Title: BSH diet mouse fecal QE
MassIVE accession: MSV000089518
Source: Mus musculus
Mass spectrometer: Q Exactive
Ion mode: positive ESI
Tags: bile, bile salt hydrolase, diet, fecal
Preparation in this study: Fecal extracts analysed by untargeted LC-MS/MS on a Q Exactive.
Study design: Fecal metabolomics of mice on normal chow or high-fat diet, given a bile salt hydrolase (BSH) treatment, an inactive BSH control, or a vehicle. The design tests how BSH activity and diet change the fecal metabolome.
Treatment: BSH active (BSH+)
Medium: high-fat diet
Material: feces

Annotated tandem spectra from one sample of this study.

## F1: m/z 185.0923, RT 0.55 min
**+++ above 50% of base peak** 185.0923 [C8H13N2O3+ precursor], 167.0817 [C8H11N2O2+ loss of H2O]
**++ 10-50%** 149.0712 [C8H9N2O+ loss of 2 H2O], 107.0605 [C6H7N2+ loss of C2H6O3]
**+ below 10%** 84.9599, 125.0710 [C6H9N2O+ loss of C2H4O2], 121.0762, 117.9800, 115.9638, 114.9564
Likely formula C8H12N2O3 ([M+H]+, ion C8H13N2O3+). (p = 0.92).
Candidates for C8H12N2O3 [M+H]+, with the chance of each: 4-pyrazin-2-ylbutane-1,2,3-triol, OCC(O)C(O)Cc1cnccn1, p=18%; 3-[3-(hydroxymethyl)pyrazin-2-yl]propane-1,2-diol, OCc1nccnc1CC(O)CO, p=18%; none of these, p=64%

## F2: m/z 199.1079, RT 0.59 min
**+++ above 50% of base peak** 199.1079 [C9H15N2O3+ precursor], 181.0973 [C9H13N2O2+ loss of H2O]
**++ 10-50%** 163.0868 [C9H11N2O+ loss of 2 H2O], 121.0762 [C7H9N2+ loss of C2H6O3]
**+ below 10%** 139.0867 [C7H11N2O+ loss of C2H4O2], 153.0659, 135.0919, 109.0762
Likely formula C9H14N2O3 ([M+H]+, ion C9H15N2O3+). Likely class: Diazines. (p = 0.95).
Candidates for C9H14N2O3 [M+H]+, with the chance of each: 2-Methyl-3-(2',3',4'-trihydroxybutyl)pyrazine, Cc1nccnc1CC(O)C(O)CO, p=26%; 4-(6-methylpyrazin-2-yl)butane-1,2,3-triol, Cc1cncc(CC(O)C(O)CO)n1, p=22%; none of these, p=52%

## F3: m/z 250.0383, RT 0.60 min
**+++ above 50% of base peak** 186.0223 [C7H8NO3S+ loss of CH2O2 + H2O]
**++ 10-50%** 172.0430 [C7H10NO2S+ loss of CH2O4], 129.0548 [C6H9O3+], 232.0637, 204.0331 [C7H10NO4S+ loss of CH2O2], 126.0373 [C6H8NS+], 158.0274 [C6H8NO2S+ loss of C2H4O4], 250.0385 [C8H12NO6S+ precursor], 140.0167 [C6H6NOS+], 184.0436
Likely formula C8H11NO6S ([M+H]+, ion C8H12NO6S+). Likely class: Carboxylic acids and derivatives. (p = 0.82).
Candidates for C8H11NO6S [M+H]+, with the chance of each: 2-(2-carboxyethyl)-1,3-thiazolidine-2,4-dicarboxylic acid, O=C(O)CCC1(C(=O)O)NC(C(=O)O)CS1, p=8%; O=C(CCC(=O)C(=O)O)NC(CS)C(=O)O (in silico), p=8%; O=C(O)CCC(=NC(CS)C(=O)O)C(=O)O (in silico), p=4%; O=C(O)CCC(=O)C(=O)NC(CS)C(=O)O (in silico), p=4%; none of these, p=76%

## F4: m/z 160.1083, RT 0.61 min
**+++ above 50% of base peak** 160.1082 [C6H14N3O2+ precursor]
**++ 10-50%** 101.0598 [C5H9O2+ loss of CH5N3], 100.0758 [C5H10NO+ loss of CH4N2O]
**+ below 10%** 118.0863 [C5H12NO2+ loss of CH2N2], 113.9638, 143.0816 [C6H11N2O2+ loss of NH3], 82.0653 [C5H8N+ loss of CH6N2O2], 83.0494 [C5H7O+ loss of CH7N3O], 125.0711, 131.9744
Likely formula C6H13N3O2 ([M+H]+, ion C6H14N3O2+). Likely class: Carboxylic acids and derivatives. (p = 0.96).
Candidates for C6H13N3O2 [M+H]+, with the chance of each: Guanidinobutyric acid methyl ester, COC(=O)CCCNC(=N)N, p=36%; delta-guanidinovaleric acid, N=C(N)NCCCCC(=O)O, p=7%; none of these, p=57%

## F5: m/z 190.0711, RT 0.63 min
**+++ above 50% of base peak** 130.0500 [C5H8NO3+ loss of C2H4O2]
**++ 10-50%** 84.0446 [C4H6NO+], 148.0605 [C5H10NO4+ loss of C2H2O], 102.0551 [C4H8NO2+ loss of C3H4O3]
**+ below 10%** 144.0656 [C6H10NO3+ loss of CH2O2], 172.0605 [C7H10NO4+ loss of H2O]
Neutral formula C7H11NO5 ([M+H]+); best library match N-acetyl-dl-glutamic acid, SMILES CC(O)=NC(CCC(=O)O)C(=O)O. Class: Organic acids and derivatives / Carboxylic acids and derivatives.

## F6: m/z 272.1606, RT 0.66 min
**+++ above 50% of base peak** 173.0923 [C7H13N2O3+ loss of C5H9NO], 116.0707 [C5H10NO2+]
**++ 10-50%** 255.1342 [C12H19N2O4+ loss of NH3], 272.1605 [C12H22N3O4+ precursor], 100.0758 [C5H10NO+], 157.0974 [C7H13N2O2+]
**+ below 10%** 158.0815 [C7H12NO3+], 126.0665 [C5H8N3O+], 140.0707 [C7H10NO2+], 127.0867 [C6H11N2O+]
Likely formula C12H21N3O4 ([M+H]+, ion C12H22N3O4+). Likely class: Carboxylic acids and derivatives. (p = 1.00)

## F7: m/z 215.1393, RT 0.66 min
**+++ above 50% of base peak** 198.1127 [C10H16NO3+ loss of NH3]
**++ 10-50%** 215.1394 [C10H19N2O3+ precursor], 116.0707 [C5H10NO2+ loss of C5H9NO]
**+ below 10%** 100.0758 [C5H10NO+], 169.1336
Likely formula C10H18N2O3 ([M+H]+, ion C10H19N2O3+). Likely class: Carboxylic acids and derivatives. (p = 1.00)

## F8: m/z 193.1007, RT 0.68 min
**+++ above 50% of base peak** 113.1074 [C6H13N2+ loss of CH4O2S], 193.1006 [C7H17N2O2S+ precursor], 100.0996, 127.1231 [C7H15N2+ loss of H2O2S]
**++ 10-50%** 176.0741 [C7H14NO2S+ loss of NH3], 128.1311, 129.0184, 139.0023
**+ below 10%** 84.0811 [C5H10N+], 160.1207
Likely formula C7H16N2O2S ([M+H]+, ion C7H17N2O2S+). (p = 0.85)

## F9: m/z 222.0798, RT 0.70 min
**+++ above 50% of base peak** 145.0497 [C6H9O4+ loss of C2H7NS]
**++ 10-50%** 205.0532 [C8H13O4S+ loss of NH3], 85.0286 [C4H5O2+]
**+ below 10%** 127.0391 [C6H7O3+ loss of C2H9NOS], 99.0442 [C5H7O2+], 222.0796 [C8H16NO4S+ precursor]
Composition C8H16NO4S+; not identified further. (p = 0.97)

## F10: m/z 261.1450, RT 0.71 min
**+++ above 50% of base peak** 86.0967 [C5H12N+]
**++ 10-50%** 148.0606 [C5H10NO4+], 261.1464 [C11H21N2O5+ precursor], 114.0664
**+ below 10%** 130.0501 [C5H8NO3+], 116.0708 [C5H10NO2+], 98.0602, 85.0287 [C4H5O2+], 216.0872, 102.0551 [C4H8NO2+]
[M+H]+ of C11H20N2O5. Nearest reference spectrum Leu-Glu, CC(C)CC(N)C(=O)NC(CCC(=O)O)C(=O)O; the fit is partial, so an isomer is as likely. The isomer Isoleucylglutamate (CCC(C)C(N)C(=O)NC(CCC(=O)O)C(=O)O) fits about as well. Compound class: Organic acids and derivatives / Carboxylic acids and derivatives.

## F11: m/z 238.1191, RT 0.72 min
**+++ above 50% of base peak** 123.0554 [C6H7N2O+]
**++ 10-50%** 238.1192 [C11H16N3O3+ precursor], 116.0708 [C5H10NO2+]
**+ below 10%** 141.0660 [C6H9N2O2+ loss of C5H7NO], 81.0450 [C4H5N2+], 95.0605
Likely formula C11H15N3O3 ([M+H]+, ion C11H16N3O3+). Likely class: Carboxylic acids and derivatives. (p = 0.99).
Candidates for C11H15N3O3 [M+H]+, with the chance of each: O=C(O)C1CCCN1C(=O)CCc1c[nH]cn1 (in silico), p=21%; none of these, p=79%

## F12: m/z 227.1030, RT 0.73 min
**+++ above 50% of base peak** 227.1031 [C10H15N2O4+ precursor], 191.0817 [C10H11N2O2+ loss of 2 H2O]
**++ 10-50%** 209.0924 [C10H13N2O3+ loss of H2O], 149.0712 [C8H9N2O+ loss of C2H6O3]
**+ below 10%** 167.0818 [C8H11N2O2+ loss of C2H4O2], 121.0763 [C7H9N2+], 163.0869, 86.0967
Likely formula C10H14N2O4 ([M+H]+, ion C10H15N2O4+). (p = 0.86)

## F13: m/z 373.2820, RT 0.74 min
**+++ above 50% of base peak** 86.0966 [C5H12N+], 147.1130 [C6H15N2O2+], 373.2822 [C18H37N4O4+ precursor], 130.0865 [C6H12NO2+], 199.1807 [C11H23N2O+]
**++ 10-50%** 129.1024 [C6H13N2O+], 84.0810 [C5H10N+], 260.1974 [C12H26N3O3+], 227.1757 [C12H23N2O2+]
**+ below 10%** 242.1871 [C12H24N3O2+]
isoleucylisoleucyllysine, C18H36N4O4, [M+H]+, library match (level 2). SMILES C(CN)CCC(NC(=O)C(NC(=O)C(N)C(C)CC)C(C)CC)C(=O)O Stereochemistry is not determined. (Organic Polymers / Polypeptides)

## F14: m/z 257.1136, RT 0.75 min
**+++ above 50% of base peak** 257.1140 [C11H17N2O5+ precursor], 125.0712 [C6H9N2O+]
**++ 10-50%** 240.0870 [C11H14NO5+ loss of NH3], 108.0444 [C6H6NO+], 184.0970 [C9H14NO3+ loss of C2H3NO2], 84.0811 [C5H10N+]
**+ below 10%** 123.1168 [C9H15+], 239.1391, 240.1577, 98.0599 [C5H8NO+]
Likely formula C11H16N2O5 ([M+H]+, ion C11H17N2O5+). (p = 0.94).
Candidates for C11H16N2O5 [M+H]+, with the chance of each: 1-(beta-Ribofuranosyl)-1,4-dihydronicotinamide, NC(=O)C1=CN(C2OC(CO)C(O)C2O)C=CC1, p=47%; O=C(NC1OC(CO)C(O)C1O)C1C=CC=NC1, p=3%; none of these, p=50%

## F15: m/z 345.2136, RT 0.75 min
**+++ above 50% of base peak** 185.1650 [C10H21N2O+], 86.0967 [C5H12N+]
**++ 10-50%** 133.0611 [C4H9N2O3+], 213.1601 [C11H21N2O2+]
**+ below 10%** 87.0555 [C3H7N2O+], 84.0809 [C5H10N+], 246.1450 [C10H20N3O4+ loss of C5H9NO], 129.1026 [C6H13N2O+], 345.2097 [C15H29N4O5+ precursor], 238.1376
Likely formula C15H28N4O5 ([M+H]+, ion C15H29N4O5+). Likely class: Polypeptides. (p = 0.98).
Candidates for C15H28N4O5 [M+H]+, with the chance of each: Val-Leu-Asn, CC(C)CC(NC(=O)C(N)C(C)C)C(=O)NC(CC(N)=O)C(=O)O, p=21%; Val-Ile-Asn, CCC(C)C(NC(=O)C(N)C(C)C)C(=O)NC(CC(N)=O)C(=O)O, p=8%; none of these, p=71%

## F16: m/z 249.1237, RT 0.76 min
**+++ above 50% of base peak** 249.1234 [C13H17N2O3+ precursor], 231.1131 [C13H15N2O2+ loss of H2O]
**++ 10-50%** 201.1025 [C12H13N2O+ loss of CH4O2], 137.0712 [C7H9N2O+]
**+ below 10%** 187.0869 [C11H11N2O+ loss of C2H6O2], 109.0761 [C6H9N2+], 107.0604 [C6H7N2+], 107.0497 [C7H7O+], 219.1265, 95.0605
Likely formula C13H16N2O3 ([M+H]+, ion C13H17N2O3+). (p = 0.94)

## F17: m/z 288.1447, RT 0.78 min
**+++ above 50% of base peak** 85.0286 [C4H5O2+], 288.1447 [C13H22NO6+ precursor]
**++ 10-50%** 109.0286 [C6H5O2+], 127.0391 [C6H7O3+], 229.0710 [C10H13O6+ loss of C3H9N], 270.0767, 171.1495
**+ below 10%** 175.1190, 147.1130, 130.0866 [C6H12NO2+]
Composition C13H22NO6+; not identified further. Likely class: Fatty Acyls. (p = 1.00)

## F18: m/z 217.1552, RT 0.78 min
**+++ above 50% of base peak** 217.1551 [C10H21N2O3+ precursor], 118.0864 [C5H12NO2+ loss of C5H9NO]
**++ 10-50%** 171.1495 [C9H19N2O+ loss of CH2O2], 100.0758 [C5H10NO+], 155.1292
**+ below 10%** 199.1443 [C10H19N2O2+ loss of H2O], 86.0601, 200.0744, 124.0872, 199.1088
Likely formula C10H20N2O3 ([M+H]+, ion C10H21N2O3+). Likely class: Carboxylic acids and derivatives. (p = 0.98).
Candidates for C10H20N2O3 [M+H]+, with the chance of each: 2-(5-aminopentanoylamino)-3-methylbutanoic acid, CC(C)C(NC(=O)CCCCN)C(=O)O, p=30%; Valylvaline, CC(C)C(N)C(=O)NC(C(=O)O)C(C)C, p=4%; none of these, p=66%

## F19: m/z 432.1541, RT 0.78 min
**+++ above 50% of base peak** 141.0184 [C6H5O4+], 85.0286 [C4H5O2+], 145.0497 [C6H9O4+], 163.0603 [C6H11O5+], 91.0391 [C3H7O3+], 97.0286 [C5H5O2+], 127.0391 [C6H7O3+]
**++ 10-50%** 159.0291 [C6H7O5+], 221.0846 [C9H17O4S+]
**+ below 10%** 103.0391 [C4H7O3+]
Likely formula C15H26O11S ([M+NH4]+, ion C15H30NO11S+). Likely class: Organooxygen compounds. (p = 0.97)

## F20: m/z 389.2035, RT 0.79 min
**+++ above 50% of base peak** 201.0875 [C8H13N2O4+]
**++ 10-50%** 173.0921 [C7H13N2O3+], 86.0967 [C5H12N+], 189.1236 [C8H17N2O3+], 102.0552 [C4H8NO2+], 143.1185 [C7H15N2O+], 155.0820 [C7H11N2O2+], 131.1182 [C6H15N2O+], 84.0447 [C4H6NO+], 242.1503 [C11H20N3O3+]
Likely formula C16H28N4O7 ([M+H]+, ion C16H29N4O7+). Likely class: Polypeptides. (p = 0.98)

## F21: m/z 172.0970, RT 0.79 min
**+++ above 50% of base peak** 130.0865 [C6H12NO2+ loss of C2H2O], 172.0971 [C8H14NO3+ precursor]
**++ 10-50%** 126.0915 [C7H12NO+ loss of CH2O2], 84.0810 [C5H10N+ loss of C3H4O3], 113.0599 [C6H9O2+ loss of C2H5NO], 130.9668, 126.0550 [C6H8NO2+ loss of C2H6O], 148.9773, 95.0493 [C6H7O+ loss of C2H7NO2]
**+ below 10%** 107.9506
Composition C8H14NO3+; not identified further. (p = 1.00)

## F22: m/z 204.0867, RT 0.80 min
**+++ above 50% of base peak** 144.0658 [C6H10NO3+ loss of C2H4O2]
**++ 10-50%** 98.0602 [C5H8NO+], 160.0430, 116.0708 [C5H10NO2+ loss of C3H4O3], 130.0501 [C5H8NO3+ loss of C3H6O2]
**+ below 10%** 114.0375, 162.0765 [C6H12NO4+ loss of C2H2O], 158.0815, 84.0446, 148.0606
Likely formula C8H13NO5 ([M+H]+, ion C8H14NO5+). Likely class: Carboxylic acids and derivatives. (p = 0.96).
Candidates for C8H13NO5 [M+H]+, with the chance of each: N2-Acetyl-aminoadipate, CC(=O)NC(CCCC(=O)O)C(=O)O, p=17%; 2-[acetyl(methyl)amino]pentanedioic acid, CC(=O)N(C)C(CCC(=O)O)C(=O)O, p=4%; none of these, p=79%

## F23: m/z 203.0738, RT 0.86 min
**+++ above 50% of base peak** 97.0286 [C5H5O2+]
**++ 10-50%** 127.0392 [C6H7O3+ loss of C3H8S], 101.0058 [C4H5OS+], 89.0422 [C4H9S+], 143.0164 [C6H7O2S+ loss of C3H8O], 161.0270 [C6H9O3S+ loss of C3H6], 115.0214 [C5H7OS+ loss of C4H8O2], 85.0286 [C4H5O2+]
**+ below 10%** 81.0338 [C5H5O+], 203.0739 [C9H15O3S+ precursor]
Ion formula probably C9H15O3S+. (p = 0.87)

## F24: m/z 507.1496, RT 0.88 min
**+++ above 50% of base peak** 507.1510 [C18H20FN10O7+ precursor]
**++ 10-50%** 431.1162 [C15H15N10O6+ loss of C3H5FO], 287.0736, 389.1059 [C13H13N10O5+], 166.0866 [C9H12NO2+]
**+ below 10%** 211.0382 [C6H4FN6O2+], 329.0845 [C10H13N6O7+], 120.0810 [C8H10N+], 313.0711, 355.0812
Formula C18H19FN10O7 ([M+H]+), rings plus double bonds: 14. No structure assigned.

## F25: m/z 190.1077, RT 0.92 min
**+++ above 50% of base peak** 76.0397 [C2H6NO2+], 172.0971 [C8H14NO3+ loss of H2O]
**++ 10-50%** 126.0916 [C7H12NO+ loss of CH2O2 + H2O], 115.0756 [C6H11O2+ loss of C2H5NO2], 97.0650 [C6H9O+ loss of C2H7NO3]
**+ below 10%** 109.1014, 190.1077 [C8H16NO4+ precursor], 144.1218, 154.0863, 172.1335
Composition C8H16NO4+; not identified further. Likely class: Carboxylic acids and derivatives. (p = 1.00)

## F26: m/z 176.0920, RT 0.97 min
**+++ above 50% of base peak** 144.0658 [C6H10NO3+ loss of CH4O]
**++ 10-50%** 102.0551 [C4H8NO2+ loss of C3H6O2], 104.0707 [C4H10NO2+ loss of C3H4O2], 126.0551 [C6H8NO2+ loss of CH6O2]
**+ below 10%** 87.0443 [C4H7O2+ loss of C3H7NO2], 90.0551 [C3H8NO2+ loss of C4H6O2], 176.0920 [C7H14NO4+ precursor]
Composition C7H14NO4+; not identified further. Likely class: Carboxylic acids and derivatives. (p = 1.00)

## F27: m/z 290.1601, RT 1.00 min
**+++ above 50% of base peak** 290.1603 [C13H24NO6+ precursor], 85.0287 [C4H5O2+]
**++ 10-50%** 111.0442 [C6H7O2+], 173.1287, 213.0761 [C10H13O5+ loss of C3H11NO], 129.0548 [C6H9O3+], 86.0967 [C5H12N+], 231.0866 [C10H15O6+ loss of C3H9N], 143.1182, 101.0600 [C5H9O2+]
acylcarnitine; CAR 6:1;O2; C13H23NO6; [M+H]+.

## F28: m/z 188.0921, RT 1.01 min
**+++ above 50% of base peak** 76.0397 [C2H6NO2+], 113.0599 [C6H9O2+ loss of C2H5NO2], 188.0921 [C8H14NO4+ precursor], 142.0865 [C7H12NO2+ loss of CH2O2]
**++ 10-50%** 170.0815 [C8H12NO3+ loss of H2O], 131.0705 [C6H11O3+ loss of C2H3NO], 85.0649 [C5H9O+]
**+ below 10%** 95.0494 [C6H7O+ loss of C2H7NO3], 100.0759 [C5H10NO+ loss of C3H4O3], 81.0700
Likely formula C8H13NO4 ([M+H]+, ion C8H14NO4+). Likely class: Carboxylic acids and derivatives. (p = 0.81)

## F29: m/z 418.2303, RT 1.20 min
**+++ above 50% of base peak** 187.1443 [C9H19N2O2+], 204.0983 [C7H14N3O4+]
**++ 10-50%** 187.0715 [C7H11N2O4+], 170.0450 [C7H8NO4+], 87.0555 [C3H7N2O+], 215.1394 [C10H19N2O3+], 86.0967 [C5H12N+], 101.0711 [C4H9N2O+], 124.0395 [C6H6NO2+], 186.0874 [C7H12N3O3+]
Likely formula C17H31N5O7 ([M+H]+, ion C17H32N5O7+). Likely class: Polypeptides. (p = 0.97).
Candidates for C17H31N5O7 [M+H]+, with the chance of each: CC(C)CC(NC(=O)C(N)C(C)O)C(=O)NC(CC(N)=O)C(=O)NC(C)C(=O)O (in silico), p=10%; CCC(C)C(NC(=O)C(N)C(C)O)C(=O)NC(CC(N)=O)C(=O)NC(C)C(=O)O (in silico), p=4%; none of these, p=86%

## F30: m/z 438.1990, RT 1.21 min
**+++ above 50% of base peak** 186.0877 [C7H12N3O3+], 120.0810 [C8H10N+], 169.0611 [C7H9N2O3+], 75.0556 [C2H7N2O+]
**++ 10-50%** 253.1188 [C12H17N2O4+], 129.0661 [C5H9N2O2+], 152.0341 [C7H6NO3+], 84.0446 [C4H6NO+], 141.0660 [C6H9N2O2+]
**+ below 10%** 333.1556 [C16H21N4O4+]
Likely formula C19H27N5O7 ([M+H]+, ion C19H28N5O7+). (p = 1.00).
Candidates for C19H27N5O7 [M+H]+, with the chance of each: NCC(=O)NC(CCC(N)=O)C(=O)NC(Cc1ccccc1)C(=O)NC(CO)C(=O)O (in silico), p=21%; none of these, p=79%

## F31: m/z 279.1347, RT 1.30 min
**+++ above 50% of base peak** 116.0708 [C5H10NO2+], 136.0759 [C8H10NO+ tyrosine immonium]
**++ 10-50%** 279.1342 [C14H19N2O4+ precursor], 132.0658 [C5H10NO3+], 120.0808 [C8H10N+ phenylalanine immonium]
**+ below 10%** 119.0493 [C8H7O+], 147.0439 [C9H7O2+], 262.1074 [C14H16NO4+ loss of NH3], 91.0545 [C7H7+ benzyl/tropylium], 114.0551 [C5H8NO2+]
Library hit: tyrosyl-proline; C14H18N2O4; [M+H]+; NC(Cc1ccc(O)cc1)C(=O)N1CCCC1C(=O)O. Belongs to Organic acids and derivatives > Carboxylic acids and derivatives.

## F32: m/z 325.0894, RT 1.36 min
**+++ above 50% of base peak** 204.0693 [C8H14NO3S+]
**++ 10-50%** 241.0315 [C6H13N2O4S2+ loss of C5H8O], 120.9957 [C3H5O3S+], 206.0851 [C8H16NO3S+]
**+ below 10%** 151.9837 [C3H6NO2S2+], 122.0273 [C3H8NO2S+], 325.0895 [C11H21N2O5S2+ precursor], 153.9995 [C3H8NO2S2+], 177.9995, 120.0115
Likely formula C11H20N2O5S2 ([M+H]+, ion C11H21N2O5S2+). Likely class: Carboxylic acids and derivatives. (p = 1.00).
Candidates for C11H20N2O5S2 [M+H]+, with the chance of each: CCCCC(=O)NC(CSSCC(N)C(=O)O)C(=O)O (in silico), p=22%; none of these, p=78%

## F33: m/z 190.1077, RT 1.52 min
**+++ above 50% of base peak** 76.0396 [C2H6NO2+]
**++ 10-50%** 172.0970 [C8H14NO3+ loss of H2O], 97.0650 [C6H9O+ loss of C2H7NO3]
**+ below 10%** 126.0916 [C7H12NO+ loss of CH2O2 + H2O], 190.1083 [C8H16NO4+ precursor]
Composition C8H16NO4+; not identified further. Likely class: Carboxylic acids and derivatives. (p = 1.00)

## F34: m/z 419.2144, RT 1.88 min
**+++ above 50% of base peak** 219.1344 [C9H19N2O4+], 173.0924 [C7H13N2O3+], 173.1286 [C8H17N2O2+]
**++ 10-50%** 201.0874 [C8H13N2O4+], 132.1020 [C6H14NO2+], 102.0551 [C4H8NO2+], 201.1238 [C9H17N2O3+], 86.0966 [C5H12N+], 155.0818 [C7H11N2O2+], 288.1189 [C11H18N3O6+]
Likely formula C17H30N4O8 ([M+H]+, ion C17H31N4O8+). Likely class: Polypeptides. (p = 0.99).
Candidates for C17H30N4O8 [M+H]+, with the chance of each: CC(C)CC(NC(=O)C(CO)NC(=O)C(CCC(=O)O)NC(=O)C(C)N)C(=O)O (in silico), p=13%; CCC(C)C(NC(=O)C(CO)NC(=O)C(CCC(=O)O)NC(=O)C(C)N)C(=O)O (in silico), p=4%; none of these, p=83%

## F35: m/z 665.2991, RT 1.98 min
**+++ above 50% of base peak** 217.0822 [C8H13N2O5+], 189.0872 [C7H13N2O4+]
**++ 10-50%** 86.0967 [C5H12N+], 415.1473 [C16H23N4O9+], 199.0717 [C8H11N2O4+], 173.1286 [C8H17N2O2+], 171.0767 [C7H11N2O3+], 154.0497 [C7H8NO3+], 528.2300, 433.1595 [C18H27NO11+•]
Likely formula C26H44N6O14 ([M+H]+, ion C26H45N6O14+). Likely class: Polypeptides. (p = 0.96)

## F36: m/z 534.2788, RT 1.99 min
**+++ above 50% of base peak** 201.1236 [C9H17N2O3+], 173.1287 [C8H17N2O2+], 229.1187 [C10H17N2O4+]
**++ 10-50%** 298.1402 [C13H20N3O5+], 316.1508 [C13H22N3O6+], 86.0966 [C5H12N+], 411.2244, 288.1558 [C12H22N3O5+], 383.2296, 306.1665 [C12H24N3O6+]
Likely formula C22H39N5O10 ([M+H]+, ion C22H40N5O10+). (p = 0.95).
Candidates for C22H39N5O10 [M+H]+, with the chance of each: CC(C)CC(NC(=O)C(CO)NC(=O)C(CCC(=O)O)NC(=O)C(N)C(C)C)C(=O)NC(CO)C(=O)O (in silico), p=6%; CCC(C)C(NC(=O)C(CO)NC(=O)C(CCC(=O)O)NC(=O)C(N)C(C)C)C(=O)NC(CO)C(=O)O (in silico), p=4%; none of these, p=90%

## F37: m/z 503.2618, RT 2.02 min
**+++ above 50% of base peak** 285.1350 [C15H17N4O2+], 110.0715 [C5H8N3+]
**++ 10-50%** 268.1086 [C15H14N3O2+], 485.2515 [C24H33N6O5+ loss of H2O], 212.1185 [C13H14N3+], 257.1404 [C14H17N4O+], 166.0614 [C7H8N3O2+], 386.1824 [C19H24N5O4+], 86.0967 [C5H12N+]
**+ below 10%** 338.1828 [C15H24N5O4+]
Likely formula C24H34N6O6 ([M+H]+, ion C24H35N6O6+). Likely class: Polypeptides. (p = 0.99).
Candidates for C24H34N6O6 [M+H]+, with the chance of each: CC(C)C(NC(=O)C(NC(=O)C(Cc1cnc[nH]1)NC(=O)C(N)Cc1ccccc1)C(C)O)C(=O)O (in silico), p=23%; none of these, p=77%

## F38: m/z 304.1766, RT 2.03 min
**+++ above 50% of base peak** 304.1772 [C14H26NO6+ precursor]
**++ 10-50%** 85.0287 [C4H5O2+], 143.0706 [C7H11O3+], 125.0599 [C7H9O2+], 86.0967 [C5H12N+], 245.1016 [C11H17O6+ loss of C3H9N], 161.0811 [C7H13O4+], 227.0912 [C11H15O5+ loss of C3H11NO], 120.0811 [C8H10N+], 136.0760 [C8H10NO+]
[M+H]+ of CAR 7:1;O2, C14H25NO6 (rule-based lipid annotation). The places of the oxygens and of any double bond are not determined.
